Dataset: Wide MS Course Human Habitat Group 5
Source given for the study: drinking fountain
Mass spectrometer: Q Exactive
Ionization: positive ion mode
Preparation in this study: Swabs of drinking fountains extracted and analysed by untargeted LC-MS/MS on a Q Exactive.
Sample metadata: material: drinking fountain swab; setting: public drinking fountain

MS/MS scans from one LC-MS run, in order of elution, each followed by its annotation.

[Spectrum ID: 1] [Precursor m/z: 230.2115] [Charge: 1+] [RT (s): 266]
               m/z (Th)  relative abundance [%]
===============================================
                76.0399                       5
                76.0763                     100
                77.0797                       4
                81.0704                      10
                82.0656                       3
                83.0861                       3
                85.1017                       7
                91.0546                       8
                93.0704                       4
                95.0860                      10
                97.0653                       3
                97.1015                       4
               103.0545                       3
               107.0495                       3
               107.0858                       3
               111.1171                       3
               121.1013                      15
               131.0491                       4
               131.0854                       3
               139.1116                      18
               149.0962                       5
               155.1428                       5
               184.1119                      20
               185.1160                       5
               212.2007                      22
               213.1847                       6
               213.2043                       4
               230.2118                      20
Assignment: C13H28NO2+; most likely C13H27NO2 as [M+H]+. No structure assigned. Likely class: Fatty Acyls. (p = 0.99).
Assigned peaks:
  76.0399 C2H6NO2+
  76.0763 C3H10NO+
  81.0704 C6H9+
  85.1017 C6H13+
  91.0546 C7H7+
  93.0704 C7H9+
  95.0860 C7H11+
  155.1428 C10H19O+ (loss of C3H9NO)
  212.2007 C13H26NO+ (loss of H2O)
  213.1847 C13H25O2+ (loss of NH3)
  230.2118 C13H28NO2+ (precursor)
Structure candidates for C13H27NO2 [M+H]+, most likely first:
  0.38 N-(2-hydroxypropyl)decanamide, CCCCCCCCCC(=O)NCC(C)O
  0.62 not listed

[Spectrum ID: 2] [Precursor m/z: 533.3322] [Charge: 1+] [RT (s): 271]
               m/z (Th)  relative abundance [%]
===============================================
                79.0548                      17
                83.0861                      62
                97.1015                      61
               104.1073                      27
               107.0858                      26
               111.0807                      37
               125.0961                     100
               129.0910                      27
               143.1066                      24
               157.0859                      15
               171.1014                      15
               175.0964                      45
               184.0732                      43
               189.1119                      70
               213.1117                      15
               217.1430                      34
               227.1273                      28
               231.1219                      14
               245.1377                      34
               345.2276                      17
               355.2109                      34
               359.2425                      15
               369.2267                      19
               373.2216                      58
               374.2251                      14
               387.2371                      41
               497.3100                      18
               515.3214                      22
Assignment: Ion C27H49O10+; neutral C27H48O10, RDBE 4; structure open.
Assigned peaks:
  79.0548 C6H7+
  83.0861 C6H11+
  97.1015 C7H13+
  107.0858 C8H11+
  111.0807 C7H11O+
  129.0910 C7H13O2+
  143.1066 C8H15O2+
  157.0859 C8H13O3+
  171.1014 C9H15O3+
  175.0964 C8H15O4+
  184.0732 C9H12O4+•
  189.1119 C9H17O4+
  213.1117 C11H17O4+
  217.1430 C11H21O4+
  227.1273 C12H19O4+
  231.1219 C11H19O5+
  245.1377 C12H21O5+
  345.2276 C18H33O6+
  355.2109 C19H31O6+
  359.2425 C19H35O6+
  369.2267 C20H33O6+
  373.2216 C19H33O7+
  387.2371 C20H35O7+
  497.3100 C27H45O8+ (loss of 2 H2O)
  515.3214 C27H47O9+ (loss of H2O)

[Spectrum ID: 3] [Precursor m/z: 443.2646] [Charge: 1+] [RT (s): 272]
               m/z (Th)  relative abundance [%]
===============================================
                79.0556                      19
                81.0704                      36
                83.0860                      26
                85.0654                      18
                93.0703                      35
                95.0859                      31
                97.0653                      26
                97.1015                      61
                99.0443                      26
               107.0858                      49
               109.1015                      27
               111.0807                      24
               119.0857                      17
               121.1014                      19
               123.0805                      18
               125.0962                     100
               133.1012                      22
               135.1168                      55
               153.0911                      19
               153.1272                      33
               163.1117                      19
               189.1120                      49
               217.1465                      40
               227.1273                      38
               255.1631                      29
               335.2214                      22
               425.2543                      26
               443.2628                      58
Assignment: The ion is C23H39O8+. (p = 0.99).
Assigned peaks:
  81.0704 C6H9+
  83.0860 C6H11+
  85.0654 C5H9O+
  93.0703 C7H9+
  95.0859 C7H11+
  97.0653 C6H9O+
  97.1015 C7H13+
  99.0443 C5H7O2+
  107.0858 C8H11+
  109.1015 C8H13+
  111.0807 C7H11O+
  119.0857 C9H11+
  133.1012 C10H13+
  135.1168 C10H15+
  153.1272 C10H17O+
  163.1117 C11H15O+
  189.1120 C9H17O4+
  227.1273 C12H19O4+
  335.2214 C20H31O4+
  425.2543 C23H37O7+ (loss of H2O)
  443.2628 C23H39O8+ (precursor)

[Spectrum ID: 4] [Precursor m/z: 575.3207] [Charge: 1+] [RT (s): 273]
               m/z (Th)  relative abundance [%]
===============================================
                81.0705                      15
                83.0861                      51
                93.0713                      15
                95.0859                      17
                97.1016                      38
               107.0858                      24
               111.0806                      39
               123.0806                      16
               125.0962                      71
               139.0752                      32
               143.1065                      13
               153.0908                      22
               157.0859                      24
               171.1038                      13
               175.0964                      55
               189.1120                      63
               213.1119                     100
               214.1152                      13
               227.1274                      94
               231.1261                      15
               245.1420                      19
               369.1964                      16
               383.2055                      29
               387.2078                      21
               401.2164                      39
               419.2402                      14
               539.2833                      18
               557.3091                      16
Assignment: Level 4: C32H46O9 | [M+H]+.
Assigned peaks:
  81.0705 C6H9+
  83.0861 C6H11+
  95.0859 C7H11+
  97.1016 C7H13+
  107.0858 C8H11+
  111.0806 C7H11O+
  139.0752 C8H11O2+
  143.1065 C8H15O2+
  157.0859 C8H13O3+
  175.0964 C8H15O4+
  189.1120 C9H17O4+
  213.1119 C11H17O4+
  227.1274 C12H19O4+
  383.2055 C20H31O7+
  401.2164 C20H33O8+
  557.3091 C32H45O8+ (loss of H2O)

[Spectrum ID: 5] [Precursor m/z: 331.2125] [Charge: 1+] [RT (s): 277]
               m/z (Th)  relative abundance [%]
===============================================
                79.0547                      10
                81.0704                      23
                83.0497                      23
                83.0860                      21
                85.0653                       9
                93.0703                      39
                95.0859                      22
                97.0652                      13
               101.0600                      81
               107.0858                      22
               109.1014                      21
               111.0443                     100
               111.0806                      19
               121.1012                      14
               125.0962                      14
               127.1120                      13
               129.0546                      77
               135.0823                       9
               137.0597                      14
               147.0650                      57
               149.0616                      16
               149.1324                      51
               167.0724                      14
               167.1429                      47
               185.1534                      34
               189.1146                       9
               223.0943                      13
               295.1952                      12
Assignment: C17H31O6+; most likely C17H30O6 as [M+H]+. No structure assigned. (p = 0.96).
Assigned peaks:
  79.0547 C6H7+
  81.0704 C6H9+
  83.0497 C5H7O+
  83.0860 C6H11+
  85.0653 C5H9O+
  93.0703 C7H9+
  95.0859 C7H11+
  97.0652 C6H9O+
  101.0600 C5H9O2+
  107.0858 C8H11+
  109.1014 C8H13+
  111.0443 C6H7O2+
  111.0806 C7H11O+
  127.1120 C8H15O+
  129.0546 C6H9O3+
  137.0597 C8H9O2+
  147.0650 C6H11O4+
  149.1324 C11H17+
  167.1429 C11H19O+
  185.1534 C11H21O2+
Structure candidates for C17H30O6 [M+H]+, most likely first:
  0.08 O=C(O)CCCCCCCCCCOC(=O)CCCCC(=O)O (in silico)
  0.03 CCCCCCCCC(CC(=O)O)OC(=O)CCCCC(=O)O (in silico)
  0.89 not listed

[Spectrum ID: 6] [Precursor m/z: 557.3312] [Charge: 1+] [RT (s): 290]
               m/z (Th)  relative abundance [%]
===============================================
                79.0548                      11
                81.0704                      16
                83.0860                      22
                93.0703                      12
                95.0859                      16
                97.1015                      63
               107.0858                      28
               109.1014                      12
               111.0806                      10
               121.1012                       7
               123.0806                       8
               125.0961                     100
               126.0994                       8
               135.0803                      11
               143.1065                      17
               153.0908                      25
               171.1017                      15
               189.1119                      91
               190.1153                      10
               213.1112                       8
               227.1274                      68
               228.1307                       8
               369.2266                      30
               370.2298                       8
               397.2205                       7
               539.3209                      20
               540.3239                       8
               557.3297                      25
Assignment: The ion is C29H49O10+. This ion alone may not settle the call. (p = 0.95).
Assigned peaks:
  79.0548 C6H7+
  81.0704 C6H9+
  83.0860 C6H11+
  93.0703 C7H9+
  95.0859 C7H11+
  97.1015 C7H13+
  107.0858 C8H11+
  109.1014 C8H13+
  111.0806 C7H11O+
  143.1065 C8H15O2+
  171.1017 C9H15O3+
  189.1119 C9H17O4+
  227.1274 C12H19O4+
  369.2266 C20H33O6+
  397.2205 C21H33O7+
  539.3209 C29H47O9+ (loss of H2O)
  557.3297 C29H49O10+ (precursor)

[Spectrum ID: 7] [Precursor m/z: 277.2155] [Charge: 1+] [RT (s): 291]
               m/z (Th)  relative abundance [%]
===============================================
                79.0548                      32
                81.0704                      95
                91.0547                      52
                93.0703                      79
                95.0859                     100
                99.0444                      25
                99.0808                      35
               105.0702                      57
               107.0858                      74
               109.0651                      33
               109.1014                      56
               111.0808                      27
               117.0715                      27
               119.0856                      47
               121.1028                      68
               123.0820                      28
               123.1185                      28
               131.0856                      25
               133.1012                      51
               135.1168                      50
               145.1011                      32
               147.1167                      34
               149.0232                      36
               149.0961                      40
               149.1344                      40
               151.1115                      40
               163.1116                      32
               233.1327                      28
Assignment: [M+H-H2O]+ of C18H30O3. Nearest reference: FA 18:3;O; the fit is partial. Class: fatty acid.
Assigned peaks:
  79.0548 C6H7+
  81.0704 C6H9+
  91.0547 C7H7+
  93.0703 C7H9+
  95.0859 C7H11+
  99.0808 C6H11O+
  105.0702 C8H9+
  107.0858 C8H11+
  109.0651 C7H9O+
  109.1014 C8H13+
  111.0808 C7H11O+
  119.0856 C9H11+
  131.0856 C10H11+
  133.1012 C10H13+
  135.1168 C10H15+
  145.1011 C11H13+
  147.1167 C11H15+
  151.1115 C10H15O+
  163.1116 C11H15O+

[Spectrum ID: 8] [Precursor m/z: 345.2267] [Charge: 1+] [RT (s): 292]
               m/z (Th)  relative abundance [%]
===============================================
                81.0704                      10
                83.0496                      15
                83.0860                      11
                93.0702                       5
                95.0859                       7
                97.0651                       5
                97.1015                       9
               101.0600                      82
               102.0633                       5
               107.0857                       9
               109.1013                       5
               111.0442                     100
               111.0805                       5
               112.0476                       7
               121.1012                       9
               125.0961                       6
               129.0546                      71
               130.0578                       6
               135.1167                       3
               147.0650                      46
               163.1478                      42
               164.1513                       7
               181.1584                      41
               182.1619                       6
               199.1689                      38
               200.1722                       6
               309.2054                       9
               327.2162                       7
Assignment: C18H33O6+; most likely C18H32O6 as [M+H]+. No structure assigned. (p = 0.99).
Assigned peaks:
  81.0704 C6H9+
  83.0496 C5H7O+
  83.0860 C6H11+
  93.0702 C7H9+
  95.0859 C7H11+
  97.0651 C6H9O+
  97.1015 C7H13+
  101.0600 C5H9O2+
  107.0857 C8H11+
  109.1013 C8H13+
  111.0442 C6H7O2+
  111.0805 C7H11O+
  129.0546 C6H9O3+
  147.0650 C6H11O4+
  163.1478 C12H19+
  181.1584 C12H21O+
  199.1689 C12H23O2+
  309.2054 C18H29O4+ (loss of 2 H2O)
  327.2162 C18H31O5+ (loss of H2O)
Structure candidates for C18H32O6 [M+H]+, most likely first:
  0.12 O=C(O)CCCCCCCCCCCOC(=O)CCCCC(=O)O (in silico)
  0.88 not listed

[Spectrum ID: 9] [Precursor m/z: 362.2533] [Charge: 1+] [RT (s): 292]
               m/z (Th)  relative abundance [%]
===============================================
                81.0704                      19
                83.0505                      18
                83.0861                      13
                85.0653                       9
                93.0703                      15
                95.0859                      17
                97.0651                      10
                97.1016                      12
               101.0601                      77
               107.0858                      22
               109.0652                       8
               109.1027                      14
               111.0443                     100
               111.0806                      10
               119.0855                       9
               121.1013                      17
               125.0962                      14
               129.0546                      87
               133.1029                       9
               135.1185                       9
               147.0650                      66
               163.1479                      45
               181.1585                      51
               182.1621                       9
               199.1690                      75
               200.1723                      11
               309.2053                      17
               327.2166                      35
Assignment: C18H36NO6+; most likely C18H32O6 as [M+NH4]+. No structure assigned. Likely class: Fatty Acyls. (p = 0.99).
Assigned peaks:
  81.0704 C6H9+
  83.0861 C6H11+
  85.0653 C5H9O+
  93.0703 C7H9+
  95.0859 C7H11+
  97.0651 C6H9O+
  97.1016 C7H13+
  101.0601 C5H9O2+
  107.0858 C8H11+
  109.0652 C7H9O+
  111.0443 C6H7O2+
  111.0806 C7H11O+
  119.0855 C9H11+
  129.0546 C6H9O3+
  147.0650 C6H11O4+
  163.1479 C12H19+
  181.1585 C12H21O+
  199.1690 C12H23O2+
  309.2053 C18H29O4+ (loss of 2 H2O + NH3)
  327.2166 C18H31O5+ (loss of H2O + NH3)
Structure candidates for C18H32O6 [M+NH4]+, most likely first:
  0.12 O=C(O)CCCCCCCCCCCOC(=O)CCCCC(=O)O (in silico)
  0.88 not listed

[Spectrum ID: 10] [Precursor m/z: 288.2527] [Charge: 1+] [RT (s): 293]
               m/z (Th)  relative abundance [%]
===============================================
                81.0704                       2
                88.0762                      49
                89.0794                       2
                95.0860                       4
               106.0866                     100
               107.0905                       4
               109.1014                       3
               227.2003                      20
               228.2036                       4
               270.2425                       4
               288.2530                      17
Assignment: Lauryl diethanolamide, CCCCCCCCCCCC(=O)N(CCO)CCO or a close isomer (C16H33NO3, [M+H]+). Likely class: Fatty Acyls. (p = 0.98).
Assigned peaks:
  88.0762 C4H10NO+
  106.0866 C4H12NO2+
  227.2003 C14H27O2+ (loss of C2H7NO)
  288.2530 C16H34NO3+ (precursor)
Structure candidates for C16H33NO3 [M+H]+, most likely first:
  0.16 Lauryl diethanolamide, CCCCCCCCCCCC(=O)N(CCO)CCO
  0.84 not listed

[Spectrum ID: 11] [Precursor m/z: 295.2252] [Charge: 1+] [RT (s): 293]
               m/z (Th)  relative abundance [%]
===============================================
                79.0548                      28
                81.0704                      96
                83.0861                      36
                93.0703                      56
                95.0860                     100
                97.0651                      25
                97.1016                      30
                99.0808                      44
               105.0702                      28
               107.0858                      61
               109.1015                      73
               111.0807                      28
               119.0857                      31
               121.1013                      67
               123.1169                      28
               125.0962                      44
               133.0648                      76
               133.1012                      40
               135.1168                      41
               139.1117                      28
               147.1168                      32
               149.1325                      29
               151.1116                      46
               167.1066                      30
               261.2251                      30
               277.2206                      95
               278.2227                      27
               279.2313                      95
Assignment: [M+H]+ of C18H30O3. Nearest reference: FA 18:3;O; the fit is partial. The places of the oxygens and of any double bond are not determined. Class: fatty acid.
Assigned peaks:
  79.0548 C6H7+
  81.0704 C6H9+
  83.0861 C6H11+
  93.0703 C7H9+
  95.0860 C7H11+
  97.0651 C6H9O+
  97.1016 C7H13+
  99.0808 C6H11O+
  105.0702 C8H9+
  107.0858 C8H11+
  109.1015 C8H13+
  111.0807 C7H11O+
  119.0857 C9H11+
  123.1169 C9H15+
  133.1012 C10H13+
  135.1168 C10H15+
  147.1168 C11H15+
  149.1325 C11H17+
  151.1116 C10H15O+

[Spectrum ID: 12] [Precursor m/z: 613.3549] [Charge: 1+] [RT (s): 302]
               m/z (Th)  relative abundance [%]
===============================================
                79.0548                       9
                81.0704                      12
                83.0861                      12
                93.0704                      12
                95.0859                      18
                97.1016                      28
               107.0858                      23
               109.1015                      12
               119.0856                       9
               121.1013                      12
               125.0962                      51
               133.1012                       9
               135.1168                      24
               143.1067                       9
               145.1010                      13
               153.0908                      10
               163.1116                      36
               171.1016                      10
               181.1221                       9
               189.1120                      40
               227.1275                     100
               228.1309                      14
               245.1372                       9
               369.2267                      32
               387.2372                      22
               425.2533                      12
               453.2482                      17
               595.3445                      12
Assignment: C32H53O11+; most likely C32H52O11 as [M+H]+. No structure assigned. (p = 0.92).
Assigned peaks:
  79.0548 C6H7+
  81.0704 C6H9+
  83.0861 C6H11+
  93.0704 C7H9+
  95.0859 C7H11+
  97.1016 C7H13+
  107.0858 C8H11+
  109.1015 C8H13+
  119.0856 C9H11+
  133.1012 C10H13+
  135.1168 C10H15+
  143.1067 C8H15O2+
  145.1010 C11H13+
  163.1116 C11H15O+
  171.1016 C9H15O3+
  181.1221 C11H17O2+
  189.1120 C9H17O4+
  227.1275 C12H19O4+
  369.2267 C20H33O6+
  387.2372 C20H35O7+
  425.2533 C23H37O7+
  453.2482 C24H37O8+

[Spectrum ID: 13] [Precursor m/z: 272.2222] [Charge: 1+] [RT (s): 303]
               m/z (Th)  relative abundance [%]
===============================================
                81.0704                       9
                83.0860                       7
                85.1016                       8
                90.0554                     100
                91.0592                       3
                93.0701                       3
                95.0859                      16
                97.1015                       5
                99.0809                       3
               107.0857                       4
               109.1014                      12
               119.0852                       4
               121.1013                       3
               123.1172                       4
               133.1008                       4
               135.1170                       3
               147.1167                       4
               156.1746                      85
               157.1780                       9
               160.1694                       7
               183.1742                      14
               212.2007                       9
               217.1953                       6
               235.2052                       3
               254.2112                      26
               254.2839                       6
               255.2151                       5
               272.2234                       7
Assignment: C15H30NO3+; most likely C15H29NO3 as [M+H]+. No structure assigned. (p = 0.94).
Assigned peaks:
  81.0704 C6H9+
  83.0860 C6H11+
  85.1016 C6H13+
  90.0554 C3H8NO2+
  95.0859 C7H11+
  97.1015 C7H13+
  107.0857 C8H11+
  109.1014 C8H13+
  156.1746 C10H22N+
  160.1694 C9H22NO+
  183.1742 C12H23O+ (loss of C3H7NO2)
  212.2007 C13H26NO+ (loss of C2H4O2)
  254.2112 C15H28NO2+ (loss of H2O)
  272.2234 C15H30NO3+ (precursor)

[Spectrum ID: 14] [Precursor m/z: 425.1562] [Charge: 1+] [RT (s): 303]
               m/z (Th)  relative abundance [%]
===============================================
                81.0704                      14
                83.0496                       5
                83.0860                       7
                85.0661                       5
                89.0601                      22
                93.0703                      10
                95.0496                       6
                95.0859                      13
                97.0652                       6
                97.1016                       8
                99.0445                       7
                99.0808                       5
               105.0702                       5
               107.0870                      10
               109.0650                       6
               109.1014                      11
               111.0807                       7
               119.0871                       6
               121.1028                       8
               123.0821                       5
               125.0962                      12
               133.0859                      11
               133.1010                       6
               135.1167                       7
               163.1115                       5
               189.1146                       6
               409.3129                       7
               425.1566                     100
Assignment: Ion C19H30KO8+; neutral C19H30O8, RDBE 5; structure open.
Assigned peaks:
  81.0704 C6H9+
  83.0496 C5H7O+
  83.0860 C6H11+
  89.0601 C4H9O2+
  93.0703 C7H9+
  95.0496 C6H7O+
  95.0859 C7H11+
  97.0652 C6H9O+
  97.1016 C7H13+
  99.0445 C5H7O2+
  99.0808 C6H11O+
  105.0702 C8H9+
  109.0650 C7H9O+
  109.1014 C8H13+
  111.0807 C7H11O+
  133.0859 C6H13O3+
  133.1010 C10H13+
  135.1167 C10H15+
  163.1115 C11H15O+
  425.1566 C19H30KO8+ (precursor)

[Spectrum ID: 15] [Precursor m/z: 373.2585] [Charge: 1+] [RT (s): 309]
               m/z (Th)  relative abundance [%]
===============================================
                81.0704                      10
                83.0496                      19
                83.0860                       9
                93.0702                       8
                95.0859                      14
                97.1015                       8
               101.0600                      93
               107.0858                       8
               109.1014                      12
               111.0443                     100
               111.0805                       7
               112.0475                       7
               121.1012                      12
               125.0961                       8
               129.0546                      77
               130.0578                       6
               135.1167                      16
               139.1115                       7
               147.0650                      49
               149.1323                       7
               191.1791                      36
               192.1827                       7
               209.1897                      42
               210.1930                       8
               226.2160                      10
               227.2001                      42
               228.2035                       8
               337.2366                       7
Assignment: C20H37O6+; most likely C20H36O6 as [M+H]+. No structure assigned. (p = 0.98).
Assigned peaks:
  81.0704 C6H9+
  83.0496 C5H7O+
  83.0860 C6H11+
  93.0702 C7H9+
  95.0859 C7H11+
  97.1015 C7H13+
  101.0600 C5H9O2+
  107.0858 C8H11+
  109.1014 C8H13+
  111.0443 C6H7O2+
  111.0805 C7H11O+
  129.0546 C6H9O3+
  135.1167 C10H15+
  139.1115 C9H15O+
  147.0650 C6H11O4+
  149.1323 C11H17+
  191.1791 C14H23+
  209.1897 C14H25O+
  227.2001 C14H27O2+
  337.2366 C20H33O4+ (loss of 2 H2O)

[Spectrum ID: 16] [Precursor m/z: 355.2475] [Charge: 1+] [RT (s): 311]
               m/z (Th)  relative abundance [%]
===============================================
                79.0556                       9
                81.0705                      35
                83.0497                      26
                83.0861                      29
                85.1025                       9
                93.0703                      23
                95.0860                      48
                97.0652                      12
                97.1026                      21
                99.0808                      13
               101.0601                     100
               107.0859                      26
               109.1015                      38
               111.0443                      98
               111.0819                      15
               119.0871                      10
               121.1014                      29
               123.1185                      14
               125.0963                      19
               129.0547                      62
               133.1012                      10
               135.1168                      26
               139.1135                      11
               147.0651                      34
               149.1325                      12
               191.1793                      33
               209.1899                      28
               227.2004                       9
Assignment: The ion is C20H35O5+. (p = 1.00).
Assigned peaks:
  81.0705 C6H9+
  83.0497 C5H7O+
  83.0861 C6H11+
  93.0703 C7H9+
  95.0860 C7H11+
  97.0652 C6H9O+
  99.0808 C6H11O+
  101.0601 C5H9O2+
  107.0859 C8H11+
  109.1015 C8H13+
  111.0443 C6H7O2+
  129.0547 C6H9O3+
  133.1012 C10H13+
  135.1168 C10H15+
  147.0651 C6H11O4+
  149.1325 C11H17+
  191.1793 C14H23+
  209.1899 C14H25O+
  227.2004 C14H27O2+

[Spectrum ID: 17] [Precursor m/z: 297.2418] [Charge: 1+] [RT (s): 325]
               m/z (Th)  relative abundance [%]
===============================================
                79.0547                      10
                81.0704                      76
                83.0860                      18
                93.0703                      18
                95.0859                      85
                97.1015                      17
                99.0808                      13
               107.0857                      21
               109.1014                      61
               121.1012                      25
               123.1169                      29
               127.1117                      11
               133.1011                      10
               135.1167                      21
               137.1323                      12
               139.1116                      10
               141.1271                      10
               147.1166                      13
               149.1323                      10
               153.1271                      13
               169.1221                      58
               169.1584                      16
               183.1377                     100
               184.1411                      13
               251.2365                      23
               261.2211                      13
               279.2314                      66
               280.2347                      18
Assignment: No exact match. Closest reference: FA 18:2 ([M+H-H2O]+ 263.2369), shifted by +34.0055 (+H2O2). Ion formula C18H33O3+. The link is tentative.
Assigned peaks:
  79.0547 C6H7+
  81.0704 C6H9+
  83.0860 C6H11+
  93.0703 C7H9+
  95.0859 C7H11+
  97.1015 C7H13+
  99.0808 C6H11O+
  107.0857 C8H11+
  109.1014 C8H13+
  123.1169 C9H15+
  127.1117 C8H15O+
  133.1011 C10H13+
  135.1167 C10H15+
  137.1323 C10H17+
  141.1271 C9H17O+
  147.1166 C11H15+
  149.1323 C11H17+
  169.1221 C10H17O2+
  183.1377 C11H19O2+
  279.2314 C18H31O2+ (loss of H2O)

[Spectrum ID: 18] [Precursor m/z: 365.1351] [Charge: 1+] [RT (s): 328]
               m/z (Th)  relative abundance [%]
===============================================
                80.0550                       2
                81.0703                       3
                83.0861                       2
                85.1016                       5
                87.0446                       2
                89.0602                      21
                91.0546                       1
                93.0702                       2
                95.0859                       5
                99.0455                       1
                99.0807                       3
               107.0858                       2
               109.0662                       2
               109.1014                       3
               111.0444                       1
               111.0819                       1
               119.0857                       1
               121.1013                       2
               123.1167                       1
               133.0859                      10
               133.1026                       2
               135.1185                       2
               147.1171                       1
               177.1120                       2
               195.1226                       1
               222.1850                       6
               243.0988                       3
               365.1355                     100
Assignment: C20H22NaO5+; most likely C20H22O5 as [M+Na]+. No structure assigned. (p = 0.92).
Assigned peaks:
  81.0703 C6H9+
  83.0861 C6H11+
  85.1016 C6H13+
  87.0446 C4H7O2+
  91.0546 C7H7+
  93.0702 C7H9+
  95.0859 C7H11+
  99.0807 C6H11O+
  107.0858 C8H11+
  109.1014 C8H13+
  111.0444 C6H7O2+
  119.0857 C9H11+
  123.1167 C9H15+
  147.1171 C11H15+
  243.0988 C13H16NaO3+
  365.1355 C20H22NaO5+ (precursor)

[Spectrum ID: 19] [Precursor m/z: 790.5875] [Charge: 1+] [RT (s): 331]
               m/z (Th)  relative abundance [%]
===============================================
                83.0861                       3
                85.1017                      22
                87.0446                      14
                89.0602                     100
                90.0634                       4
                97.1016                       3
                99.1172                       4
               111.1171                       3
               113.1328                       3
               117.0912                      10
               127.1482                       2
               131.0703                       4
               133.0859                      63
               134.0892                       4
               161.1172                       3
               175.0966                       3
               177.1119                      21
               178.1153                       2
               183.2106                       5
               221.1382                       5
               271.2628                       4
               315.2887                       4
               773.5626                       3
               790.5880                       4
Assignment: C39H84NO14+; most likely C39H80O14 as [M+NH4]+. No structure assigned. Likely class: Organooxygen compounds. (p = 0.90).
Assigned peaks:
  85.1017 C6H13+
  87.0446 C4H7O2+
  89.0602 C4H9O2+
  117.0912 C6H13O2+
  131.0703 C6H11O3+
  133.0859 C6H13O3+
  177.1119 C8H17O4+
  183.2106 C13H27+
  221.1382 C10H21O5+
  790.5880 C39H84NO14+ (precursor)
Structure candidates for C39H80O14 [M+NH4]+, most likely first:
  0.37 CCCCCCCCCCCCCOCCOCCOCCOCCOCCOCCOCCOCCOCCOCCOCCOCCOCCO
  0.06 CC(C)CCCCCCCCCCOCCOCCOCCOCCOCCOCCOCCOCCOCCOCCOCCOCCOCCO
  0.57 not listed

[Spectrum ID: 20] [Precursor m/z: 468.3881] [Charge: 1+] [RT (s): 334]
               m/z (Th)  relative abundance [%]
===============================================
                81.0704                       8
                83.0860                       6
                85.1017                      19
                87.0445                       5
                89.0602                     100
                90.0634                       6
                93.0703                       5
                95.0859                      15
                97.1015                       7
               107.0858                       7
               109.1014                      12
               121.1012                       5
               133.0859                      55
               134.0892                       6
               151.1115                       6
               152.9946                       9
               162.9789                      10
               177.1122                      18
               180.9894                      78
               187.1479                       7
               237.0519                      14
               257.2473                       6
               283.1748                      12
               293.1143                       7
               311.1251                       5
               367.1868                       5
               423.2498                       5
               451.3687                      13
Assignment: C24H54NO7+; most likely C24H50O7 as [M+NH4]+. No structure assigned. Likely class: Organooxygen compounds. (p = 0.93).
Assigned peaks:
  81.0704 C6H9+
  83.0860 C6H11+
  85.1017 C6H13+
  87.0445 C4H7O2+
  93.0703 C7H9+
  95.0859 C7H11+
  97.1015 C7H13+
  107.0858 C8H11+
  109.1014 C8H13+
  151.1115 C10H15O+
  187.1479 C14H19+
  257.2473 C16H33O2+
  283.1748 C12H27O7+
Structure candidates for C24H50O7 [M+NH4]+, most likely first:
  0.44 Hexaethylene glycol monododecyl ether, CCCCCCCCCCCCOCCOCCOCCOCCOCCOCCO
  0.56 not listed

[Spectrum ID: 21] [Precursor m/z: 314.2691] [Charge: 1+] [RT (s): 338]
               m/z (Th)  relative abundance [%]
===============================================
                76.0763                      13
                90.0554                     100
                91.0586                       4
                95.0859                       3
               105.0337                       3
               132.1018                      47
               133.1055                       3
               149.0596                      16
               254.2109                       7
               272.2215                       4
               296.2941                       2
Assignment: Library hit: CCCCCCCCCCCCCCC(=O)NC(C)C(=O)O; C18H35NO3; [M+H]+. Chain isomers are possible.
Assigned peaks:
  90.0554 C3H8NO2+
  95.0859 C7H11+
  132.1018 C6H14NO2+
  254.2109 C15H28NO2+ (loss of C3H8O)
  272.2215 C15H30NO3+ (loss of C3H6)

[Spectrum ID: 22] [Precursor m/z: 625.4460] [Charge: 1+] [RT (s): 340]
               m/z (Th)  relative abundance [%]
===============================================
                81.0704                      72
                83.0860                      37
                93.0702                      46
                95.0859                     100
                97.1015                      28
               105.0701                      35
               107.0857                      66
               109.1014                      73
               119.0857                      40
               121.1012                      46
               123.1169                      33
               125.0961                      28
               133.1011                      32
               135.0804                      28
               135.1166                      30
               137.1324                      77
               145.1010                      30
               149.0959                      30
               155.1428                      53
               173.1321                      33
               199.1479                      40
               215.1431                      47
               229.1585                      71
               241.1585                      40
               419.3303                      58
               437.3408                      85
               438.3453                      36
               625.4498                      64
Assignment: C39H61O6+ fits the precursor and fragments; [M+H]+ of C39H60O6. Structure not assigned.
Assigned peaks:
  81.0704 C6H9+
  83.0860 C6H11+
  93.0702 C7H9+
  95.0859 C7H11+
  97.1015 C7H13+
  105.0701 C8H9+
  107.0857 C8H11+
  109.1014 C8H13+
  119.0857 C9H11+
  123.1169 C9H15+
  133.1011 C10H13+
  135.1166 C10H15+
  137.1324 C10H17+
  145.1010 C11H13+
  155.1428 C10H19O+
  173.1321 C13H17+
  199.1479 C15H19+
  215.1431 C15H19O+
  229.1585 C16H21O+
  241.1585 C17H21O+
  419.3303 C30H43O+
  437.3408 C30H45O2+
  625.4498 C39H61O6+ (precursor)
